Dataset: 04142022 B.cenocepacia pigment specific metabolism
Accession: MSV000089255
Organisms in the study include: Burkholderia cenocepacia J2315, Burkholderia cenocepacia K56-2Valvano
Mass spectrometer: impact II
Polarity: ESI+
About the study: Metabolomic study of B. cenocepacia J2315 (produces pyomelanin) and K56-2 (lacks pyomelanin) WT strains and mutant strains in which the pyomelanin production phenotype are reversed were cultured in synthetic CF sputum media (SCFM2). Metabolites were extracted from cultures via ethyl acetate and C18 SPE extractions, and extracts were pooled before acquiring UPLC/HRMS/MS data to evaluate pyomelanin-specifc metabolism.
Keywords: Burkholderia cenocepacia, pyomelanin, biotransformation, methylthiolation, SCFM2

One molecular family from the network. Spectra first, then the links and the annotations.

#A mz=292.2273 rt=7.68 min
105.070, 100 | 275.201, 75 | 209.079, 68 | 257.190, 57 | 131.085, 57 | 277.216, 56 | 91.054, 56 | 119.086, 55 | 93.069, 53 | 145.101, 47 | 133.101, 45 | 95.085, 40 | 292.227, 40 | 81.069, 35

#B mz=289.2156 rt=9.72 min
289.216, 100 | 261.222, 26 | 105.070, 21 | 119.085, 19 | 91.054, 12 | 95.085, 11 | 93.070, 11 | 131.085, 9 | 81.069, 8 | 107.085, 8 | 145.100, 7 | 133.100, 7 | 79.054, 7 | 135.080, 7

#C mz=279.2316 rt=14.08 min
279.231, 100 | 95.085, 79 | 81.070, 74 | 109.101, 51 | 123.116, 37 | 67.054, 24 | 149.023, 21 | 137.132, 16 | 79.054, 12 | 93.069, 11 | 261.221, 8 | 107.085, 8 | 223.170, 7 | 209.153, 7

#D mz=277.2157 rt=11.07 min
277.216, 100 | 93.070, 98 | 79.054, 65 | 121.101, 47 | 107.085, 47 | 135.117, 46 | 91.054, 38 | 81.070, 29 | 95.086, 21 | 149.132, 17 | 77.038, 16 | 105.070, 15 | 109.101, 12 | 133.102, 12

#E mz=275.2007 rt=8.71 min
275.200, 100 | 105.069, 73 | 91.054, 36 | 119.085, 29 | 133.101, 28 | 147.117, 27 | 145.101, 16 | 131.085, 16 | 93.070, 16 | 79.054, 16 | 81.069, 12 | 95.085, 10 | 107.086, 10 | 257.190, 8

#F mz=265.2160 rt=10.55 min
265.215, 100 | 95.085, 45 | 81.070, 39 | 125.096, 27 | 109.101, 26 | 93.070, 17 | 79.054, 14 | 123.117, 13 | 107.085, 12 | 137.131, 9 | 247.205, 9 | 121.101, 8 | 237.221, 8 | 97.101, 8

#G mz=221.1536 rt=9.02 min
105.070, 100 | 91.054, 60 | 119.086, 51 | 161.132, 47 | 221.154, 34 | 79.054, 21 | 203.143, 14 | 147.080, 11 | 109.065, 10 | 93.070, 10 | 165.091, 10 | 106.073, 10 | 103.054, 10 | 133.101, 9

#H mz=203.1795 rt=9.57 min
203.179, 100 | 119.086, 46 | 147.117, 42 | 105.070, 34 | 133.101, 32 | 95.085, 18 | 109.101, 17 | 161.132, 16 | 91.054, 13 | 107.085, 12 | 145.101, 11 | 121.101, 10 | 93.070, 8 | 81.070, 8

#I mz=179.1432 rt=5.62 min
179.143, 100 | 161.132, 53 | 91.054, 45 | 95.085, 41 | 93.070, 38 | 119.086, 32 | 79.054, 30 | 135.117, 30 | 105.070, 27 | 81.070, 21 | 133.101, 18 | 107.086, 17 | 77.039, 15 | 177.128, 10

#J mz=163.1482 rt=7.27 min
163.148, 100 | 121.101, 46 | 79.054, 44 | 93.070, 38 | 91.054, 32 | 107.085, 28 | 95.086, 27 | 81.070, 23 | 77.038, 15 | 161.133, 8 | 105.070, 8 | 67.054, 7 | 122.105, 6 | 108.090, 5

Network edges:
C = D +H2 (2.016)
C = E +H4 (4.031)
D = J +C6H10O2 (114.068)
D = I +C6H10O (98.072)
D = F +C (12.000)
E = H +C3H4O2 (72.021)
E = G +C4H6 (54.047)
B = E +CH2 (14.015)
A = E +H3N (17.027)

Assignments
C: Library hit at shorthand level: FA 18:3 | C18H30O2 | [M+H]+.
D: Ion formula C18H29O2+; adduct and structure open. Estimated probability 1.00.
E: Ion formula C18H27O2+; adduct and structure open. Likely class: Fatty Acyls. Estimated probability 1.00.
J: Ion formula C12H19+; adduct and structure open.
I: Ion formula C12H19O+; adduct and structure open.
F: Ion formula C17H29O2+; adduct and structure open. Estimated probability 1.00.
H: Ion formula C15H23+; adduct and structure open.
G: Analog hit: a known compound | CC(=CCCC1(C)C2CCC(C2)C1(C)O)C(=O)O | [M+H-H2O]+ | delta -14.0157 | -CH2. Ion formula C14H21O2+. Treat the relationship as a lead only.
B: Ion formula C19H29O2+; adduct and structure open. Estimated probability 1.00.
A: Ion formula C18H30NO2+; adduct and structure open. Estimated probability 0.99.
